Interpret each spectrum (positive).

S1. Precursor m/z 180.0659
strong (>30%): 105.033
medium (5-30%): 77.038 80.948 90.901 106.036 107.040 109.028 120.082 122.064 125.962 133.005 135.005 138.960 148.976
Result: Composition C9H10NO3+; not identified further. Class: Benzene and substituted derivatives. RT = 112 s.
Peaks: 109.028 = C6H5O2+ (C3H5NO lost); 105.033 = C7H5O+ (C2H5NO2 lost); 77.038 = C6H5+

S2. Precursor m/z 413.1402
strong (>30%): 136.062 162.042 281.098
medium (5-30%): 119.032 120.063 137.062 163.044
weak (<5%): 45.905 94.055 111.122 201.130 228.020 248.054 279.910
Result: C15H20N6O8, [M+H]+: N6-Threonylcarbamoyladenosine or an isomer (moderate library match). CC(O)C(NC(=O)Nc1ncnc2c1ncn2C1OC(CO)C(O)C1O)C(=O)O. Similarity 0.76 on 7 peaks. RT = 151 s.
Peaks: 162.042 = C6H4N5O+

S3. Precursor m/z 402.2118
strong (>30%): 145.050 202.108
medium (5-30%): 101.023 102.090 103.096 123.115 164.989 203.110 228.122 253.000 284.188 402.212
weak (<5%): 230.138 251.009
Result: C19H32NO8+; most likely C19H31NO8 as [M+H]+. No structure assigned. Class: Carboxylic acids and derivatives. RT = 153 s.
Chance of each structure for C19H31NO8 [M+H]+: 0.22 CC1(C)CC(OC(=O)CCC(=O)O)CC(C)(C)N1CCOC(=O)CCC(=O)O (in silico); 0.78 something else
Peaks: 402.212 = C19H32NO8+ (precursor); 284.188 = C15H26NO4+; 230.138 = C11H20NO4+; 228.122 = C11H18NO4+; 202.108 = C9H16NO4+; 145.050 = C6H9O4+; 101.023 = C4H5O3+

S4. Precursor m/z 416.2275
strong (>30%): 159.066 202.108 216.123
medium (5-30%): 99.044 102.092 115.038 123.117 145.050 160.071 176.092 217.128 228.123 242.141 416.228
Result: C20H34NO8+; most likely C20H33NO8 as [M+H]+. No structure assigned. RT = 185 s.
Chance of each structure for C20H33NO8 [M+H]+: 0.17 COC(=O)CCC(=O)OCCN1C(C)(C)CC(OC(=O)CCC(=O)O)CC1(C)C (in silico); 0.83 something else
Peaks: 416.228 = C20H34NO8+ (precursor); 242.141 = C12H20NO4+; 228.123 = C11H18NO4+; 216.123 = C10H18NO4+; 202.108 = C9H16NO4+; 176.092 = C7H14NO4+; 159.066 = C7H11O4+; 145.050 = C6H9O4+; 123.117 = C9H15+; 115.038 = C5H7O3+; 102.092 = C5H12NO+; 99.044 = C5H7O2+

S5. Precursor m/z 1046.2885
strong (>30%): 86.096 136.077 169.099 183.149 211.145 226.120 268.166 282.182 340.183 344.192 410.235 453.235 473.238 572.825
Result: No annotation. RT = 282 s

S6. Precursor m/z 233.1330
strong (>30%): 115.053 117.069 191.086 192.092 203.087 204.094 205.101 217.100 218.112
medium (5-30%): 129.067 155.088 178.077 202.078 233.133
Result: Composition C18H17+; not identified further. RT = 284 s.
Peaks: 233.133 = C18H17+ (precursor); 217.100 = C17H13+ (CH4 lost); 205.101 = C16H13+ (C2H4 lost); 203.087 = C16H11+ (C2H6 lost); 191.086 = C15H11+ (C3H6 lost); 117.069 = C9H9+; 115.053 = C9H7+

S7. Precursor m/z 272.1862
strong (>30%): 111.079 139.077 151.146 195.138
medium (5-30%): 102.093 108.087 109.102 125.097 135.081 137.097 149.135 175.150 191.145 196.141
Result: C14H26NO4+; most likely C14H22O4 as [M+NH4]+. No structure assigned. RT = 312 s.
Peaks: 195.138 = C12H19O2+ (C2H7NO2 lost); 191.145 = C13H19O+ (CH7NO3 lost); 175.150 = C13H19+ (CH7NO4 lost); 139.077 = C8H11O2+; 137.097 = C9H13O+; 135.081 = C9H11O+; 125.097 = C8H13O+; 111.079 = C7H11O+; 109.102 = C8H13+

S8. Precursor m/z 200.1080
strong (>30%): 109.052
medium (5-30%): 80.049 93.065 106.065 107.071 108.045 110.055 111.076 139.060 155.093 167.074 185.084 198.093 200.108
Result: C13H14NO+; most likely C13H13NO as [M+H]+. No structure assigned. Class: Benzene and substituted derivatives. RT = 320 s.
Peaks: 200.108 = C13H14NO+ (precursor); 108.045 = C6H6NO+ (C7H8 lost); 106.065 = C7H8N+ (C6H6O lost); 80.049 = C5H6N+

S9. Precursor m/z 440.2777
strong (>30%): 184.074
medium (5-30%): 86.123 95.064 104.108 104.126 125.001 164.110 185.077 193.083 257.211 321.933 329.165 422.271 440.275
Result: [M+H]+ of LPC 12:0, C20H42NO7P (rule-based lipid annotation). RT = 324 s.
Peaks: 440.275 = C20H43NO7P+ (precursor); 422.271 = C20H41NO6P+ (H2O lost); 257.211 = C15H29O3+; 184.074 = C5H15NO4P+; 125.001 = C2H6O4P+; 104.108 = C5H14NO+

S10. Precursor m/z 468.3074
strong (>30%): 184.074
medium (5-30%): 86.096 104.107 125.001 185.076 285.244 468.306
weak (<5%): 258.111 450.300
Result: Level 3: LPC 14:0 | C22H46NO7P | [M+H]+. Branching and the place of the chain on the backbone are not determined. RT = 359 s.
Peaks: 468.306 = C22H47NO7P+ (precursor); 450.300 = C22H45NO6P+ (H2O lost); 285.244 = C17H33O3+; 258.111 = C8H21NO6P+; 184.074 = C5H15NO4P+; 125.001 = C2H6O4P+; 104.107 = C5H14NO+; 86.096 = C5H12N+

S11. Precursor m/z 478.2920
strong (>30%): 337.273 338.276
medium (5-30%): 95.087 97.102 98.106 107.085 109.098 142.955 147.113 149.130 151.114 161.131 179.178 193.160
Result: Level 3: LPE 18:2 | C23H44NO7P | [M+H]+. RT = 375 s.
Peaks: 337.273 = C21H37O3+; 193.160 = C13H21O+; 161.131 = C12H17+; 151.114 = C10H15O+; 107.085 = C8H11+; 97.102 = C7H13+; 95.087 = C7H11+

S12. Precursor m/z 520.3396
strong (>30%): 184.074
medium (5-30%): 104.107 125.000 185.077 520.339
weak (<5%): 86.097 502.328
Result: [M+H]+ of LPC 18:2, C26H50NO7P (rule-based lipid annotation). The chain is known only by its carbons and double bonds. RT = 382 s.
Peaks: 520.339 = C26H51NO7P+ (precursor); 502.328 = C26H49NO6P+ (H2O lost); 125.000 = C2H6O4P+; 104.107 = C5H14NO+

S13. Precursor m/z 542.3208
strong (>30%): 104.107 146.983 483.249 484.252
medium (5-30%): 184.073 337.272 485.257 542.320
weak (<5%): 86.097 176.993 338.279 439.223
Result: C26H50NNaO7P+; most likely C26H50NO7P as [M+Na]+. No structure assigned. Class: Glycerophospholipids. RT = 382 s.
Peaks: 542.320 = C26H50NNaO7P+ (precursor); 483.249 = C23H41NaO7P+ (C3H9N lost); 439.223 = C21H37NaO6P+; 146.983 = C2H5NaO4P+; 104.107 = C5H14NO+

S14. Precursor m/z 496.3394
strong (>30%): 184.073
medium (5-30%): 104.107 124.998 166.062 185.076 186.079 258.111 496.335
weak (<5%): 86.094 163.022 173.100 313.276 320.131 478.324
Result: lysophosphatidylcholine; LPC 16:0; C24H50NO7P; [M+H]+. RT = 397 s.
Peaks: 313.276 = C19H37O3+; 184.073 = C5H15NO4P+; 166.062 = C5H13NO3P+; 104.107 = C5H14NO+

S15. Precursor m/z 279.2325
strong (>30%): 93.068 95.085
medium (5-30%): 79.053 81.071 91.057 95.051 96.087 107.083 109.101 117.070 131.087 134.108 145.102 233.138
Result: Composition C18H31O2+; not identified further. RT = 404 s.
Peaks: 145.102 = C11H13+; 131.087 = C10H11+; 117.070 = C9H9+; 109.101 = C8H13+; 95.085 = C7H11+; 95.051 = C6H7O+; 81.071 = C6H9+; 79.053 = C6H7+

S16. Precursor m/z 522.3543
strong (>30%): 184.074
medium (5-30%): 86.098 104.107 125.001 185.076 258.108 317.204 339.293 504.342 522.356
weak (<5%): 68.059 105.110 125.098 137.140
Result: [M+H]+ of LPC 18:1, C26H52NO7P (rule-based lipid annotation). RT = 405 s.
Peaks: 522.356 = C26H53NO7P+ (precursor); 504.342 = C26H51NO6P+ (H2O lost); 258.108 = C8H21NO6P+; 184.074 = C5H15NO4P+; 125.098 = C8H13O+; 125.001 = C2H6O4P+; 104.107 = C5H14NO+; 86.098 = C5H12N+

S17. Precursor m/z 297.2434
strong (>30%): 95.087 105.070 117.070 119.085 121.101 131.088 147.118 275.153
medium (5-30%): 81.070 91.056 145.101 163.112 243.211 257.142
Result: Composition C18H33O3+; not identified further. RT = 428 s.
Peaks: 243.211 = C18H27+ (3 H2O lost); 163.112 = C11H15O+; 147.118 = C11H15+; 145.101 = C11H13+; 121.101 = C9H13+; 119.085 = C9H11+; 117.070 = C9H9+; 105.070 = C8H9+; 95.087 = C7H11+; 81.070 = C6H9+

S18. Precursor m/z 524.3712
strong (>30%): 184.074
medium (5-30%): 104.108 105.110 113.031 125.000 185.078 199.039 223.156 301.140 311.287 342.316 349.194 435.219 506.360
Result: LPC 18:0, C26H54NO7P, [M+H]+; lysophosphatidylcholine by its class-specific fragments. RT = 435 s.
Peaks: 506.360 = C26H53NO6P+ (H2O lost); 342.316 = C24H40N+; 301.140 = C11H26O7P+; 125.000 = C2H6O4P+; 104.108 = C5H14NO+

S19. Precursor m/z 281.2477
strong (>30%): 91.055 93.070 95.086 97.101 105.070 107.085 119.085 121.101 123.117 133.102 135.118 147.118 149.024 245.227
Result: Composition C18H33O2+; not identified further. Class: Fatty Acyls. RT = 495 s.
Peaks: 245.227 = C18H29+ (2 H2O lost); 147.118 = C11H15+; 135.118 = C10H15+; 133.102 = C10H13+; 123.117 = C9H15+; 121.101 = C9H13+; 119.085 = C9H11+; 107.085 = C8H11+; 105.070 = C8H9+; 97.101 = C7H13+; 95.086 = C7H11+; 93.070 = C7H9+; 91.055 = C7H7+

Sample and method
Organism or sample type: Homo sapiens
Mass spectrometer: maXis
Study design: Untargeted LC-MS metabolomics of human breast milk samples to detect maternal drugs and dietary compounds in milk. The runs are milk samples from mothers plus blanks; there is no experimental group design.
This injection: method: RPLC positive mode, maXis impact HD; material: breast milk
Data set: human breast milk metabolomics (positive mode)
